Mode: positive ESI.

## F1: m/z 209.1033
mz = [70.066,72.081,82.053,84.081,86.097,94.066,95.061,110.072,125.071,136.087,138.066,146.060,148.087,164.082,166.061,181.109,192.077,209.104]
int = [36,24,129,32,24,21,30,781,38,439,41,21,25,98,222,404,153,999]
label = ["C4H8N+","","","C5H10N+","","","","C5H8N3+ (C4H5NO2 lost)","C6H9N2O+ (C3H4N2O lost)","C7H10N3+ (C2H3NO2 lost)","C6H8N3O+ (C3H5NO lost)","","","C8H10N3O+ (CH3NO lost)","C7H8N3O2+ (C2H5N lost)","C8H13N4O+ (CO lost)","C9H10N3O2+ (NH3 lost)","precursor"]
-> The ion is C9H13N4O2+. Likely class: Carboxylic acids and derivatives. (p = 1.00). tR 16 s.

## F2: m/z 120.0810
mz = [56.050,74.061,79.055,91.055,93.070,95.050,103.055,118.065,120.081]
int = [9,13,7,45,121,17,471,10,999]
label = ["","","C6H7+ (C2H3N lost)","C7H7+ benzyl/tropylium","C7H9+ (HCN lost)","","C8H7+ (NH3 lost)","","precursor"]
-> [M+H-H2O]+ of Phenylethanolamine (C8H11NO); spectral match. NCC(O)c1ccccc1. (Organonitrogen compounds). tR 17 s.

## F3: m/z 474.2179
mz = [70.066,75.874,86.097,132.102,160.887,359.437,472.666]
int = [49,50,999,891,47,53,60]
label = ["C4H8N+","","C5H12N+","C6H14NO2+","","",""]
-> The ion is C18H36NO13+. Another ion of the same compound would help confirm this. (p = 0.90). tR 21 s.

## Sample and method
Listed for the study as a whole: Botrytis cinerea, Bacillus subtilis
Instrument: Q Exactive HF
Study design: Time-course untargeted metabolomics of Botrytis cinerea monocultures and cocultures with wild-type or extracellular matrix mutant Bacillus subtilis at 6, 24 and 48 h. Cell fractions were extracted with methanol and supernatants with ethyl acetate. Botrytis was also treated with purified TasA or fengycin.
Method: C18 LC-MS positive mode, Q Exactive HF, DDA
Project: Botrytis-Bacillus - Interaction
Keywords: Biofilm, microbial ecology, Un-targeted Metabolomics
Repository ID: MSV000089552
